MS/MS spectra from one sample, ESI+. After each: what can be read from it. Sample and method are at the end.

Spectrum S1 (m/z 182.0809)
91.0543 540 = C7H7+ benzyl/tropylium | 95.0493 207 = C6H7O+ (piece *c1ccc(O)cc1) | 109.0761 198 | 119.0493 484 = C8H7O+ (loss of CH5NO2) | 123.0442 541 = C7H7O2+ (loss of C2H5NO) | 136.0755 1000 = C8H10NO+ tyrosine immonium | 136.0868 200 | 147.0435 181 = C9H7O2+ (loss of H2O + NH3) | 164.0812 272 | 165.0551 198 = C9H9O3+ (loss of NH3)
Annotation?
[M+H]+ of C9H11NO3: Tyrosine, NC(Cc1ccc(O)cc1)C(=O)O. Likely class: Carboxylic acids and derivatives. Confidence 0.91. RT 11.7 min. Energy setting: 50.
Ranked candidates for C9H11NO3 [M+H]+: Tyrosine, NC(Cc1ccc(O)cc1)C(=O)O: 0.91 | none of these: 0.09

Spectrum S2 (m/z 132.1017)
44.0494 125 = C2H6N+ (loss of C4H8O2) | 56.0495 30 | 57.0334 75 | 69.0698 56 = C5H9+ (loss of CH5NO2) | 86.0602 36 | 86.0963 1000 = C5H12N+ (loss of CH2O2)
What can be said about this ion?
[M+H]+ of C6H13NO2. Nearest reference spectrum Leucine, CC(C)CC(N)C(=O)O; the fit is partial, so an isomer is as likely. Alternative with the same formula: Norleucine (CCCCC(N)C(=O)O). Belongs to Carboxylic acids and derivatives. RT 11.7 min. Energy setting: 50.

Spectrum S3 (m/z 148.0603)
56.0494 115 = C3H6N+ (loss of C2H4O4) | 84.0443 1000 = C4H6NO+ (loss of CH2O2 + H2O) | 102.0547 160 = C4H8NO2+ (loss of CH2O2) | 130.0496 105 = C5H8NO3+ (loss of H2O)
Which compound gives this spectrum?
Ion formula C5H10NO4+; adduct and structure open. Likely class: Carboxylic acids and derivatives. Confidence 1.00. RT 11.7 min. Energy setting: 50.

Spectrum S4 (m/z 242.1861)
69.0699 130 = C5H9+ | 70.0652 115 = C4H8N+ | 84.0806 1000 = C5H10N+ | 85.0398 167 = C3H5N2O+ | 86.0961 429 = C5H12N+ | 112.0758 104 = C6H10NO+ | 113.1076 102 = C6H13N2+ | 129.1019 706 = C6H13N2O+ | 141.1022 207 = C7H13N2O+ | 225.1601 452 = C12H21N2O2+ (loss of NH3)
Best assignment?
Likely formula C12H23N3O2 ([M+H]+, ion C12H24N3O2+). Confidence 0.76. RT 11.7 min. Energy setting: 50.
Ranked candidates for C12H23N3O2 [M+H]+: 3-(4-aminobutyl)-6-(2-methylpropyl)piperazine-2,5-dione, CC(C)CC1NC(=O)C(CCCCN)NC1=O: 0.24 | 3-(4-aminobutyl)-6-[(2S)-butan-2-yl]piperazine-2,5-dione, CCC(C)C1NC(=O)C(CCCCN)NC1=O (in silico): 0.04 | none of these: 0.72

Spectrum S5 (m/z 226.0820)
70.0650 670 = C4H8N+ | 119.0602 955 = C7H7N2+ | 122.0709 577 = C6H8N3+ | 125.0711 508 = C6H9N2O+ | 134.0715 991 = C7H8N3+ (loss of C2H4O4) | 136.0872 427 = C7H10N3+ (loss of C2H2O4) | 147.0550 668 = C8H7N2O+ (loss of CH5NO3) | 164.0817 1000 = C8H10N3O+ (loss of CH2O3) | 180.0764 909 = C8H10N3O2+ (loss of CH2O2) | 209.1288 571
What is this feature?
Likely formula C9H11N3O4 ([M+H]+, ion C9H12N3O4+). Likely class: Carboxylic acids and derivatives. Confidence 0.95. RT 11.8 min. Energy setting: 50.
Ranked candidates for C9H11N3O4 [M+H]+: 3-[(3S)-3-amino-3-carboxypropyl]pyrazine-2-carboxylic acid, NC(CCc1nccnc1C(=O)O)C(=O)O: 0.09 | 2-[5-(2-aminoethyl)-1H-imidazol-2-yl]but-2-enedioic acid, NCCc1cnc(C(=CC(=O)O)C(=O)O)[nH]1: 0.03 | none of these: 0.88

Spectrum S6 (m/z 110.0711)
56.0493 141 = C3H6N+ (loss of C2H2N2) | 81.0446 48 = C4H5N2+ (loss of CH3N) | 82.0521 30 | 83.0602 625 = C4H7N2+ (loss of HCN) | 93.0445 365 = C5H5N2+ (loss of NH3) | 110.0711 1000 = C5H8N3+ (precursor)
What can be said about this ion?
Ion formula C5H8N3+; adduct and structure open. Possibly formed in the source. Confidence 1.00. RT 11.8 min. Energy setting: 50.

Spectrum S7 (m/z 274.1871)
60.0555 169 | 70.0650 1000 = C4H8N+ | 72.0807 196 = C4H10N+ | 112.0866 86 = C5H10N3+ | 116.0705 52 = C5H10NO2+ | 158.0922 39 | 175.1188 248 = C6H15N4O2+ (loss of C5H9NO) | 215.1392 40 | 257.1611 79 = C11H21N4O3+ (loss of NH3) | 274.1872 183 = C11H24N5O3+ (precursor)
What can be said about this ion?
Likely formula C11H23N5O3 ([M+H]+, ion C11H24N5O3+). Likely class: Carboxylic acids and derivatives. Confidence 1.00. RT 11.8 min. Energy setting: 50.
Ranked candidates for C11H23N5O3 [M+H]+: Arg-Val, CC(C)C(NC(=O)C(N)CCCNC(=N)N)C(=O)O: 0.16 | none of these: 0.84

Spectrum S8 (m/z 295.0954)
56.0494 1000 = C3H6N+ | 57.0528 214 | 74.0599 627 = C3H8NO+ | 84.0442 694 = C4H6NO+ | 84.0809 397 = C5H10N+ | 85.0478 420 | 130.0502 500 = C5H8NO3+ | 131.0530 283 = C6H11OS+ | 186.0589 357 = C8H12NO2S+ | 232.1016 582
What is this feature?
Likely formula C10H18N2O6S ([M+H]+, ion C10H19N2O6S+). Likely class: Carboxylic acids and derivatives. Confidence 0.93. RT 11.8 min. Energy setting: 50.

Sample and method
Species: Escherichia coli
Acquired on: Thermo Orbitrap Exploris 240
Material: culture supernatant
Strain: clinical isolate
Dose: 4x MIC
Time: 0 h
Data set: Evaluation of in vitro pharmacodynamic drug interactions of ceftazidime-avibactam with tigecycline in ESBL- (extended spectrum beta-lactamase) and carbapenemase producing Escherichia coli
